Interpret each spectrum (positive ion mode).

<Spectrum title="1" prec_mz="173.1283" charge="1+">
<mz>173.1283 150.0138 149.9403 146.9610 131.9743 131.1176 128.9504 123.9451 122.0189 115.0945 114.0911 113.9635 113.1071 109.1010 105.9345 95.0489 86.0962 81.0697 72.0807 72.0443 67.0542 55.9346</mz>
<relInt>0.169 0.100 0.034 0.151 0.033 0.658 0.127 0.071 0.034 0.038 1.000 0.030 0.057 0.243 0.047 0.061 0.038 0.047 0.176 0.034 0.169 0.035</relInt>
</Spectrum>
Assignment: C8H17N2O2+; most likely C8H16N2O2 as [M+H]+. No structure assigned. Likely class: Carboxylic acids and derivatives. Elutes at 0.5 min.
Annotated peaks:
- 67.0542 C5H7+
- 72.0807 C4H10N+
- 81.0697 C6H9+ loss of C2H8N2O2
- 95.0489 C6H7O+ loss of C2H10N2O
- 113.1071 C6H13N2+ loss of C2H4O2
- 114.0911 C6H12NO+ loss of C2H5NO
- 131.1176 C6H15N2O+ loss of C2H2O
- 173.1283 C8H17N2O2+ (precursor)
Candidates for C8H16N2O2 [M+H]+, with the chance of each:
- N-(4-acetamidobutyl)acetamide, CC(=O)NCCCCNC(C)=O, p=30%
- none of these, p=70%

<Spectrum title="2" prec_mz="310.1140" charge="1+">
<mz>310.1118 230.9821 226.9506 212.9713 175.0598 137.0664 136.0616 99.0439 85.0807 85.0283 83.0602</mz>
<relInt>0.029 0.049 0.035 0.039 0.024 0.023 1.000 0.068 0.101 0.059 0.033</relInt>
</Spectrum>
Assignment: C12H16N5O5+; most likely C12H15N5O5 as [M+H]+. No structure assigned. Elutes at 0.5 min.
Annotated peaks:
- 85.0283 C4H5O2+
- 99.0439 C5H7O2+
- 136.0616 C5H6N5+
- 310.1118 C12H16N5O5+ (precursor)
Candidates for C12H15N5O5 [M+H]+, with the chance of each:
- CC(=O)OCC1OC(n2cnc3c(N)ncnc32)C(O)C1O, p=36%
- CC(=O)OC1C(O)C(CO)OC1n1cnc2c(N)ncnc21, p=12%
- CC(=O)OC1C(CO)OC(n2cnc3c(N)ncnc32)C1O, p=4%
- none of these, p=48%

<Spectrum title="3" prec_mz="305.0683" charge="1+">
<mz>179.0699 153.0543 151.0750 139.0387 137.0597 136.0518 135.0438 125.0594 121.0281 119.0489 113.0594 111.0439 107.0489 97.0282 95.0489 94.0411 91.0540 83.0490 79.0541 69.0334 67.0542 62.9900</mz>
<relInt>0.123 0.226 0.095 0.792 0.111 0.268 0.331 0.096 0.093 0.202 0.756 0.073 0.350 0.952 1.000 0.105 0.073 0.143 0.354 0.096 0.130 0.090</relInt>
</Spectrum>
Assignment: C12H17O7S+; most likely C12H16O7S as [M+H]+. No structure assigned. Another ion of the same compound would help confirm this. Elutes at 0.8 min.
Annotated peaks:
- 62.9900 CH3OS+
- 67.0542 C5H7+
- 69.0334 C4H5O+
- 79.0541 C6H7+
- 83.0490 C5H7O+
- 91.0540 C7H7+
- 94.0411 C6H6O+•
- 95.0489 C6H7O+
- 97.0282 C5H5O2+
- 107.0489 C7H7O+
- 111.0439 C6H7O2+
- 113.0594 C6H9O2+
- 119.0489 C8H7O+
- 121.0281 C7H5O2+
- 125.0594 C7H9O2+
- 135.0438 C8H7O2+
- 136.0518 C8H8O2+•
- 137.0597 C8H9O2+
- 139.0387 C7H7O3+
- 151.0750 C9H11O2+
- 153.0543 C8H9O3+
- 179.0699 C10H11O3+

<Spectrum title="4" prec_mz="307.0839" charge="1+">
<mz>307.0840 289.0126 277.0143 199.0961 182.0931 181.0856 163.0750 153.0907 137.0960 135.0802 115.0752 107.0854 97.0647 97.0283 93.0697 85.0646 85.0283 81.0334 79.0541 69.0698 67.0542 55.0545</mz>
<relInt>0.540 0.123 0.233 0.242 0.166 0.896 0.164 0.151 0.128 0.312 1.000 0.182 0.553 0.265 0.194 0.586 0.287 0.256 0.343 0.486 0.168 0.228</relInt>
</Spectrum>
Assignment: The ion is C12H19O7S+. Another ion of the same compound would help confirm this. Elutes at 1.1 min.
Annotated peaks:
- 55.0545 C4H7+
- 67.0542 C5H7+
- 69.0698 C5H9+
- 79.0541 C6H7+
- 81.0334 C5H5O+
- 85.0283 C4H5O2+
- 85.0646 C5H9O+
- 93.0697 C7H9+
- 97.0283 C5H5O2+
- 97.0647 C6H9O+
- 107.0854 C8H11+
- 115.0752 C6H11O2+
- 135.0802 C9H11O+
- 137.0960 C9H13O+
- 153.0907 C9H13O2+
- 163.0750 C10H11O2+
- 181.0856 C10H13O3+
- 182.0931 C10H14O3+•
- 199.0961 C10H15O4+
- 307.0840 C12H19O7S+ (precursor)

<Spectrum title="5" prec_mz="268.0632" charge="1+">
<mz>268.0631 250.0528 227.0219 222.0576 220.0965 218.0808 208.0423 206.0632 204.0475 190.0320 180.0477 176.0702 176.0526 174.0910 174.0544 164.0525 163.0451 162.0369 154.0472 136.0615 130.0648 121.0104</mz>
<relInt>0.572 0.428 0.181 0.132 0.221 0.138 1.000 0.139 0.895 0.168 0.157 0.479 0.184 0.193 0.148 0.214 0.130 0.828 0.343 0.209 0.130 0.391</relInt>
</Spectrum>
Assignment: The ion is C12H14NO4S+. Elutes at 2.6 min.
Annotated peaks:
- 121.0104 C7H5S+
- 130.0648 C9H8N+
- 162.0369 C9H8NS+
- 163.0451 C9H9NS+•
- 164.0525 C9H10NS+
- 174.0544 C10H8NO2+ loss of C2H6O2S
- 174.0910 C11H12NO+ loss of CH2O3S
- 176.0526 C10H10NS+ loss of C2H4O4
- 176.0702 C10H10NO2+ loss of C2H4O2S
- 180.0477 C9H10NOS+ loss of C3H4O3
- 190.0320 C10H8NOS+ loss of C2H6O3
- 204.0475 C11H10NOS+ loss of CH2O2 + H2O
- 206.0632 C11H12NOS+ loss of CH2O3
- 208.0423 C10H10NO2S+ loss of C2H4O2
- 218.0808 C12H12NO3+ loss of H2OS
- 220.0965 C12H14NO3+ loss of OS
- 222.0576 C11H12NO2S+ loss of CH2O2
- 250.0528 C12H12NO3S+ loss of H2O
- 268.0631 C12H14NO4S+ (precursor)

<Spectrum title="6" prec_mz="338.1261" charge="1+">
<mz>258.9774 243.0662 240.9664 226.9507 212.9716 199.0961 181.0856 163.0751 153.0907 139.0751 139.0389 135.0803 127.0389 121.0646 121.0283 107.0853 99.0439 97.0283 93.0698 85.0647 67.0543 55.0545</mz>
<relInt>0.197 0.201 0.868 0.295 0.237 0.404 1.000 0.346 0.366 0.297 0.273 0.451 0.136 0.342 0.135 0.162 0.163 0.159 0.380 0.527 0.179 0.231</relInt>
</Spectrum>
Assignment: C13H24NO7S+; most likely C13H20O7S as [M+NH4]+. No structure assigned. Elutes at 2.9 min.
Annotated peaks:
- 55.0545 C4H7+
- 67.0543 C5H7+
- 85.0647 C5H9O+
- 93.0698 C7H9+
- 97.0283 C5H5O2+
- 99.0439 C5H7O2+
- 107.0853 C8H11+
- 121.0283 C7H5O2+
- 121.0646 C8H9O+
- 127.0389 C6H7O3+
- 135.0803 C9H11O+
- 139.0389 C7H7O3+
- 139.0751 C8H11O2+
- 153.0907 C9H13O2+
- 163.0751 C10H11O2+
- 181.0856 C10H13O3+
- 199.0961 C10H15O4+

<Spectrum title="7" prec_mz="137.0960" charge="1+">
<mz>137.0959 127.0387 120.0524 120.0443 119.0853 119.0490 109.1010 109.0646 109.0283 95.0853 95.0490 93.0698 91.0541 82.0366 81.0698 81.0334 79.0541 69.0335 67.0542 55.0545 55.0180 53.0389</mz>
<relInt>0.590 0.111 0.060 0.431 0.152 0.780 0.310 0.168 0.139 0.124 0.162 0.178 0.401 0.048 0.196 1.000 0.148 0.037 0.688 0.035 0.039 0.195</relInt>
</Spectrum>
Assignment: The ion is C9H13O+. Elutes at 3.2 min.
Annotated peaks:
- 53.0389 C4H5+ loss of C5H8O
- 67.0542 C5H7+ loss of C4H6O
- 79.0541 C6H7+ loss of C3H6O
- 81.0334 C5H5O+ loss of C4H8
- 81.0698 C6H9+ loss of C3H4O
- 91.0541 C7H7+ loss of C2H6O
- 93.0698 C7H9+ loss of C2H4O
- 95.0490 C6H7O+ loss of C3H6
- 95.0853 C7H11+ loss of C2H2O
- 109.0646 C7H9O+ loss of C2H4
- 109.1010 C8H13+ loss of CO
- 119.0853 C9H11+ loss of H2O
- 137.0959 C9H13O+ (precursor)

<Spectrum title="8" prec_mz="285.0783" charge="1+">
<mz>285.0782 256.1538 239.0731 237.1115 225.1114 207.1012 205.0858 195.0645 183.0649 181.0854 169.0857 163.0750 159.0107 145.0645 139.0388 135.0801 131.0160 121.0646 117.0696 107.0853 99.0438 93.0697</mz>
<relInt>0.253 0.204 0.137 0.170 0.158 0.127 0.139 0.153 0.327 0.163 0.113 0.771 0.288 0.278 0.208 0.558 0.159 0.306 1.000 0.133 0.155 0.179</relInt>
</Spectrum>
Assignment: The ion is C13H17O5S+. Elutes at 3.2 min.
Annotated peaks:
- 93.0697 C7H9+
- 99.0438 C5H7O2+
- 107.0853 C8H11+
- 117.0696 C9H9+
- 121.0646 C8H9O+
- 131.0160 C5H7O2S+
- 135.0801 C9H11O+
- 139.0388 C7H7O3+
- 145.0645 C10H9O+
- 159.0107 C6H7O3S+
- 163.0750 C10H11O2+
- 169.0857 C9H13O3+
- 181.0854 C10H13O3+
- 183.0649 C9H11O4+
- 195.0645 C10H11O4+ loss of C3H6OS
- 205.0858 C12H13O3+ loss of CH4O2S
- 207.1012 C12H15O3+ loss of CH2O2S
- 225.1114 C12H17O4+ loss of COS
- 237.1115 C13H17O4+ loss of OS
- 239.0731 C12H15O3S+ loss of CH2O2
- 285.0782 C13H17O5S+ (precursor)

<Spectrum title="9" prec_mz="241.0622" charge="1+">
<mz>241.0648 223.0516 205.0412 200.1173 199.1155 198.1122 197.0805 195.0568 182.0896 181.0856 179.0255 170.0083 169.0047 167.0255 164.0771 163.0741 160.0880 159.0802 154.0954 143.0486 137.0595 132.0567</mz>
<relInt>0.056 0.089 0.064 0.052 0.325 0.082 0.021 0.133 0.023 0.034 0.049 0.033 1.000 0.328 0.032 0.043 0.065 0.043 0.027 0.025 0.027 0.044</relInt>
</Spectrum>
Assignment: The ion is C12H14ClO3+. Elutes at 3.3 min.
Annotated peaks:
- 159.0802 C11H11O+ loss of CH3ClO2
- 163.0741 C10H11O2+ loss of C2H3ClO
- 167.0255 C9H8ClO+ loss of C3H6O2
- 169.0047 C8H6ClO2+ loss of C4H8O
- 179.0255 C10H8ClO+ loss of C2H6O2
- 195.0568 C11H12ClO+ loss of CH2O2
- 205.0412 C12H10ClO+ loss of 2 H2O
- 223.0516 C12H12ClO2+ loss of H2O
- 241.0648 C12H14ClO3+ (precursor)

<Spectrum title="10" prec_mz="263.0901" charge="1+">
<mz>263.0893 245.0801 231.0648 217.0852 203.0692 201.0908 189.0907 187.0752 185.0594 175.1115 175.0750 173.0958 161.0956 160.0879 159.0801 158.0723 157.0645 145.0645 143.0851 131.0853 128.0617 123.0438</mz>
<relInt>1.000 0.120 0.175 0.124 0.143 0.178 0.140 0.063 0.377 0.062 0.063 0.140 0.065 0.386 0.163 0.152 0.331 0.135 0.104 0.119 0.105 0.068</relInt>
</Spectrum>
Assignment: No confident match or formula. Elutes at 3.3 min.

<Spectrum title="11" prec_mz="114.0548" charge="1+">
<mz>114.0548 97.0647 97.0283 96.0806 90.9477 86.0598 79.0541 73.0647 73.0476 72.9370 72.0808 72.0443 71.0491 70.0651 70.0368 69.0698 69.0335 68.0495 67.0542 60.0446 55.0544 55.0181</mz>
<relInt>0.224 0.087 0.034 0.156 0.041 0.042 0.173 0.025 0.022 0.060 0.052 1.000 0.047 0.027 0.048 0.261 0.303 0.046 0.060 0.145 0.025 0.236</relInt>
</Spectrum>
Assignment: The ion is C5H8NO2+. Elutes at 3.4 min.
Annotated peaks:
- 55.0181 C3H3O+ loss of C2H5NO
- 60.0446 C2H6NO+ loss of C3H2O
- 68.0495 C4H6N+ loss of CH2O2
- 69.0335 C4H5O+ loss of CH3NO
- 71.0491 C4H7O+ loss of HNCO
- 72.0443 C3H6NO+ loss of C2H2O
- 86.0598 C4H8NO+ loss of CO
- 114.0548 C5H8NO2+ (precursor)
Candidates, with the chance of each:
- N-formyl-N-methylprop-2-enamide, C=CC(=O)N(C)C=O as [M+H]+, p=6%
- N-Acetyl-beta-alanine, CC(=O)NCCC(=O)O as [M+H-H2O]+, p=5%
- N-ethenyl-N-formylacetamide, C=CN(C=O)C(C)=O as [M+H]+, p=3%
- Glutarimide, O=C1CCCC(=O)N1 as [M+H]+, p=3%
- none of these, p=83%

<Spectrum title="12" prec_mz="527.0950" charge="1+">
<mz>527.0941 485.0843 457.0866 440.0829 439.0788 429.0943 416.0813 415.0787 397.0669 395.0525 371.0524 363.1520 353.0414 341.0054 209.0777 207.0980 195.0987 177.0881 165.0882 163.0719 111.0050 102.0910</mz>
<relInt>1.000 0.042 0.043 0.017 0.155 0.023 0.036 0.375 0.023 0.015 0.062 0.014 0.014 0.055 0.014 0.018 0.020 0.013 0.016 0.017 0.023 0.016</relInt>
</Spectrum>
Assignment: Unknown. Elutes at 3.5 min.

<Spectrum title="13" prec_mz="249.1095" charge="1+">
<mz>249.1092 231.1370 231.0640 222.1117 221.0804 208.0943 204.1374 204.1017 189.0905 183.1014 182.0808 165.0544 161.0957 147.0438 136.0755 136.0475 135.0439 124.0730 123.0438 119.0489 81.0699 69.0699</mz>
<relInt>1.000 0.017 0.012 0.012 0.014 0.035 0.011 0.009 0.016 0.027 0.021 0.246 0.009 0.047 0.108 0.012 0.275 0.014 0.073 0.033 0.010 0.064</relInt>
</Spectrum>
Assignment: The ion is C12H18NaO4+. Another ion of the same compound would help confirm this. Elutes at 3.6 min.
Annotated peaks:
- 69.0699 C5H9+
- 119.0489 C8H7O+
- 123.0438 C7H7O2+
- 135.0439 C8H7O2+
- 147.0438 C9H7O2+
- 165.0544 C9H9O3+ loss of C3H9NaO
- 183.1014 C10H15O3+ loss of C2H3NaO
- 189.0905 C12H13O2+ loss of H5NaO2
- 249.1092 C12H18NaO4+ (precursor)

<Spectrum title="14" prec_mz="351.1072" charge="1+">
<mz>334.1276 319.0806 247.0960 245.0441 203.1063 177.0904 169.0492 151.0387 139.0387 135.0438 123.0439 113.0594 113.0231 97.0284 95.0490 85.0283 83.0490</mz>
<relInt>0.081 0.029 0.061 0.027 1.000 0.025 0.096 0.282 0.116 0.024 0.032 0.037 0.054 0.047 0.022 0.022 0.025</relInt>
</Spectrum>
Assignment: C17H19O8+; most likely C17H18O8 as [M+H]+. No structure assigned. Elutes at 3.6 min.
Annotated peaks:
- 97.0284 C5H5O2+
- 113.0231 C5H5O3+
- 139.0387 C7H7O3+
- 151.0387 C8H7O3+
- 169.0492 C8H9O4+
- 203.1063 C13H15O2+
- 247.0960 C14H15O4+

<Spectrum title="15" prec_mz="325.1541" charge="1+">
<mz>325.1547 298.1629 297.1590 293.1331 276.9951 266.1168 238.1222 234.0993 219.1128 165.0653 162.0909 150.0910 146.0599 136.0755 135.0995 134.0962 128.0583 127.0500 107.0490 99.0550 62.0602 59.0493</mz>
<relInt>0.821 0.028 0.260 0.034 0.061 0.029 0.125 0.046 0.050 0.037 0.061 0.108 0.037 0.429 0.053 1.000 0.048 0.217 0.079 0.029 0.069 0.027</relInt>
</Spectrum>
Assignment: C19H21N2O3+; most likely C19H20N2O3 as [M+H]+. No structure assigned. Elutes at 3.7 min.
Annotated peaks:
- 62.0602 C2H8NO+
- 107.0490 C7H7O+
- 127.0500 C5H7N2O2+
- 134.0962 C9H12N+
- 136.0755 C8H10NO+
- 150.0910 C9H12NO+
- 162.0909 C10H12NO+
- 219.1128 C12H15N2O2+
- 238.1222 C16H16NO+ loss of C3H5NO2
- 297.1590 C18H21N2O2+ loss of CO
- 325.1547 C19H21N2O3+ (precursor)
Candidates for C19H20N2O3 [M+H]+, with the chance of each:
- Cyclo(Phenylalanyl-N-methyltyrosyl), CN1C(=O)C(Cc2ccccc2)NC(=O)C1Cc1ccc(O)cc1, p=7%
- CN1C(=O)C(Cc2ccc(O)cc2)NC(=O)C1Cc1ccccc1 (in silico), p=3%
- none of these, p=90%

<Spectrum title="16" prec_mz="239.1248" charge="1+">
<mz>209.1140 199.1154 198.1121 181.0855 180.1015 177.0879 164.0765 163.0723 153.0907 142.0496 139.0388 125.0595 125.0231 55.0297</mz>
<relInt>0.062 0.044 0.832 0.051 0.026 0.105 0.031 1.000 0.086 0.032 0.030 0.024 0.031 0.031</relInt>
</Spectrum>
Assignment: The ion is C11H20NaO4+. Another ion of the same compound would help confirm this. Elutes at 3.8 min.
Annotated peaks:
- 153.0907 C9H13O2+ loss of C2H7NaO2
- 163.0723 C8H12NaO2+ loss of C3H8O2
- 177.0879 C9H14NaO2+ loss of C2H6O2
- 209.1140 C10H18NaO3+ loss of CH2O

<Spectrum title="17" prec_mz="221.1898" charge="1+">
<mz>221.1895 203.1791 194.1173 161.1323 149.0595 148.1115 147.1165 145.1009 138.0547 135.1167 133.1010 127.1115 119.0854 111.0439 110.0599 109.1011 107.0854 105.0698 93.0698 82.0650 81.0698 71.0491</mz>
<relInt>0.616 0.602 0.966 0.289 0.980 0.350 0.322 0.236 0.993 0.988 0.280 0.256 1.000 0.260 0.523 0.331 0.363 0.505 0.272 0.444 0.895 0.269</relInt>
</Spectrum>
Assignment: The ion is C15H25O+. Elutes at 3.8 min.
Annotated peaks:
- 71.0491 C4H7O+
- 81.0698 C6H9+
- 93.0698 C7H9+
- 105.0698 C8H9+
- 107.0854 C8H11+
- 109.1011 C8H13+
- 119.0854 C9H11+
- 127.1115 C8H15O+ loss of C7H10
- 133.1010 C10H13+ loss of C5H12O
- 135.1167 C10H15+ loss of C5H10O
- 147.1165 C11H15+ loss of C4H10O
- 161.1323 C12H17+ loss of C3H8O
- 203.1791 C15H23+ loss of H2O
- 221.1895 C15H25O+ (precursor)

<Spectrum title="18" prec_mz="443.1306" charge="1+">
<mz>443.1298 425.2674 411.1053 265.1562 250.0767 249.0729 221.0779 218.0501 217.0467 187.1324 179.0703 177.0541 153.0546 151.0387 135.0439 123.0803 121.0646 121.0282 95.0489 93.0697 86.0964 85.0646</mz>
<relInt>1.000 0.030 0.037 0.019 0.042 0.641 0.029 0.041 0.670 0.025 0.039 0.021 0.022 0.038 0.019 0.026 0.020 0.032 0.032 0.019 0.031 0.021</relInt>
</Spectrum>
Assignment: C21H24NaO9+; most likely C21H24O9 as [M+Na]+. No structure assigned. Elutes at 3.9 min.
Annotated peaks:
- 95.0489 C6H7O+
- 121.0282 C7H5O2+
- 151.0387 C8H7O3+
- 179.0703 C10H11O3+
- 217.0467 C10H10NaO4+
- 221.0779 C10H14NaO4+
- 249.0729 C11H14NaO5+
- 411.1053 C20H20NaO8+ loss of CH4O
- 443.1298 C21H24NaO9+ (precursor)

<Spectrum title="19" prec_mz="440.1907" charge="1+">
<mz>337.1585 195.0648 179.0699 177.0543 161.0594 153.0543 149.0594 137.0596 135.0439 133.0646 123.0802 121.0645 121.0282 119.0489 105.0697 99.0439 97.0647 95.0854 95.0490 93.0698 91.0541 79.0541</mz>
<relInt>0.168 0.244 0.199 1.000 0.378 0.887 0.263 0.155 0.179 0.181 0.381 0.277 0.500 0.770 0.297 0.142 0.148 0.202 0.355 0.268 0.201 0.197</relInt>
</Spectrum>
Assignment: C21H30NO9+; most likely C21H26O9 as [M+NH4]+. No structure assigned. Elutes at 4.0 min.
Annotated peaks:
- 79.0541 C6H7+
- 91.0541 C7H7+
- 93.0698 C7H9+
- 95.0490 C6H7O+
- 95.0854 C7H11+
- 97.0647 C6H9O+
- 99.0439 C5H7O2+
- 105.0697 C8H9+
- 119.0489 C8H7O+
- 121.0282 C7H5O2+
- 121.0645 C8H9O+
- 123.0802 C8H11O+
- 133.0646 C9H9O+
- 135.0439 C8H7O2+
- 137.0596 C8H9O2+
- 149.0594 C9H9O2+
- 153.0543 C8H9O3+
- 161.0594 C10H9O2+
- 177.0543 C10H9O3+
- 179.0699 C10H11O3+
- 195.0648 C10H11O4+

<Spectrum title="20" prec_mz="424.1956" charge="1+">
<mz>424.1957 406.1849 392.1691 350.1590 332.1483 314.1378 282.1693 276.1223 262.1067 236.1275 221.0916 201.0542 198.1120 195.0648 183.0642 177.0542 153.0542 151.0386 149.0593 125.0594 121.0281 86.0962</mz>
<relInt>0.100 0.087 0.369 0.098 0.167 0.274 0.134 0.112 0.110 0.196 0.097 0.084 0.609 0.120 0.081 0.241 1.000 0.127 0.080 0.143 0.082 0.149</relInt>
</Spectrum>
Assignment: The ion is C21H30NO8+. Elutes at 4.1 min.
Annotated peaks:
- 86.0962 C5H12N+
- 121.0281 C7H5O2+
- 125.0594 C7H9O2+
- 149.0593 C9H9O2+
- 151.0386 C8H7O3+
- 153.0542 C8H9O3+
- 177.0542 C10H9O3+
- 183.0642 C9H11O4+
- 195.0648 C10H11O4+
- 198.1120 C10H16NO3+
- 201.0542 C12H9O3+
- 236.1275 C13H18NO3+
- 262.1067 C14H16NO4+
- 276.1223 C15H18NO4+
- 282.1693 C15H24NO4+
- 314.1378 C18H20NO4+
- 332.1483 C18H22NO5+ loss of C3H8O3
- 350.1590 C18H24NO6+ loss of C3H6O2
- 392.1691 C20H26NO7+ loss of CH4O
- 406.1849 C21H28NO7+ loss of H2O
- 424.1957 C21H30NO8+ (precursor)

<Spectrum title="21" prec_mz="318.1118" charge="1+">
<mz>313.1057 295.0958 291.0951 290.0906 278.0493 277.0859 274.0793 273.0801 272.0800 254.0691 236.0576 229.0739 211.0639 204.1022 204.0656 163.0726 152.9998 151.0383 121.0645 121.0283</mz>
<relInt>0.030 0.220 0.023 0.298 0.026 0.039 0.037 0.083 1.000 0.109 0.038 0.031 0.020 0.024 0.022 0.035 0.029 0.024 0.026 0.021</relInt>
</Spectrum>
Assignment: Not annotated. Elutes at 4.3 min.

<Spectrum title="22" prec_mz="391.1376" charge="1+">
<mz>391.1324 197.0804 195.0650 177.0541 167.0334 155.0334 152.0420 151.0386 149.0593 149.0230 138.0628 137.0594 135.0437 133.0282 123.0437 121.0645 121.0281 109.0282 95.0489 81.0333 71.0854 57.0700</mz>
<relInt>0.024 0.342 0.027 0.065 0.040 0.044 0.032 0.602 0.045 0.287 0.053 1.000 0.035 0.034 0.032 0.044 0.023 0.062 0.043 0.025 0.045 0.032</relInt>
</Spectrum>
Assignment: The ion is C20H23O8+. Elutes at 4.3 min.
Annotated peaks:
- 71.0854 C5H11+
- 95.0489 C6H7O+
- 109.0282 C6H5O2+
- 121.0645 C8H9O+
- 137.0594 C8H9O2+
- 149.0230 C8H5O3+
- 149.0593 C9H9O2+
- 151.0386 C8H7O3+
- 155.0334 C7H7O4+
- 167.0334 C8H7O4+
- 177.0541 C10H9O3+
- 197.0804 C10H13O4+

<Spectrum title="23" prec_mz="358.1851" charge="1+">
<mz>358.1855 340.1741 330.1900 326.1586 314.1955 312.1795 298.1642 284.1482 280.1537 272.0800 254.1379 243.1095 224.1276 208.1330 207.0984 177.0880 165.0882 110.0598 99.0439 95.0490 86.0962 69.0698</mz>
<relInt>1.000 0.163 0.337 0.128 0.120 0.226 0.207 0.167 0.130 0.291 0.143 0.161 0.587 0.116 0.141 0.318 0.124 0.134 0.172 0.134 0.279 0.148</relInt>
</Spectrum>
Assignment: The ion is C17H28NO7+. Elutes at 4.3 min.
Annotated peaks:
- 69.0698 C5H9+
- 86.0962 C5H12N+
- 95.0490 C6H7O+
- 99.0439 C5H7O2+
- 110.0598 C6H8NO+
- 208.1330 C12H18NO2+
- 224.1276 C12H18NO3+
- 243.1095 C11H17NO5+•
- 254.1379 C13H20NO4+
- 280.1537 C15H22NO4+ loss of C2H6O3
- 284.1482 C14H22NO5+ loss of C3H6O2
- 298.1642 C15H24NO5+ loss of C2H4O2
- 312.1795 C16H26NO5+ loss of CH2O2
- 314.1955 C16H28NO5+ loss of CO2
- 326.1586 C16H24NO6+ loss of CH4O
- 330.1900 C16H28NO6+ loss of CO
- 340.1741 C17H26NO6+ loss of H2O
- 358.1855 C17H28NO7+ (precursor)

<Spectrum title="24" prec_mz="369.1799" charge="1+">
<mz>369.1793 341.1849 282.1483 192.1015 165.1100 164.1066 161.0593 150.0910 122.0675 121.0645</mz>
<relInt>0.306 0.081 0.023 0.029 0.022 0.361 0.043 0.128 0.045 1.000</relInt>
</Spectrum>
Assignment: The ion is C21H25N2O4+. Elutes at 4.3 min.
Annotated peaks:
- 121.0645 C8H9O+
- 150.0910 C9H12NO+
- 161.0593 C10H9O2+
- 164.1066 C10H14NO+
- 341.1849 C20H25N2O3+ loss of CO
- 369.1793 C21H25N2O4+ (precursor)

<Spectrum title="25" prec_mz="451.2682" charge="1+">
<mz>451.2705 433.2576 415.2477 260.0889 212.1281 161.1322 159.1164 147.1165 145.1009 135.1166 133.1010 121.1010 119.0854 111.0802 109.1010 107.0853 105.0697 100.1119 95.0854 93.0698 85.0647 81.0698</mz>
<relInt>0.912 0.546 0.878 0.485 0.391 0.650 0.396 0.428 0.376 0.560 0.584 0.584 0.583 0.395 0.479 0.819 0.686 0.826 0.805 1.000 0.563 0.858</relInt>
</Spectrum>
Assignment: The ion is C25H39O7+. Another ion of the same compound would help confirm this. Elutes at 4.5 min.
Annotated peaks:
- 81.0698 C6H9+
- 85.0647 C5H9O+
- 93.0698 C7H9+
- 95.0854 C7H11+
- 105.0697 C8H9+
- 107.0853 C8H11+
- 109.1010 C8H13+
- 111.0802 C7H11O+
- 119.0854 C9H11+
- 121.1010 C9H13+
- 133.1010 C10H13+
- 135.1166 C10H15+
- 145.1009 C11H13+
- 147.1165 C11H15+
- 159.1164 C12H15+
- 161.1322 C12H17+
- 260.0889 C11H16O7+•
- 415.2477 C25H35O5+ loss of 2 H2O
- 433.2576 C25H37O6+ loss of H2O
- 451.2705 C25H39O7+ (precursor)

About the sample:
Organism: Alternaria
Acquired on: Q Exactive
Preparation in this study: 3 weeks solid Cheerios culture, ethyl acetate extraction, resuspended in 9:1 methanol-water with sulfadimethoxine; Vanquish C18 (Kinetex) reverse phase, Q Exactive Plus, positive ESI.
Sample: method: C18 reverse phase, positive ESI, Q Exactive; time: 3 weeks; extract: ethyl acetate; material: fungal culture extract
Title: Chemical and Genetic Fungal Diversity
MassIVE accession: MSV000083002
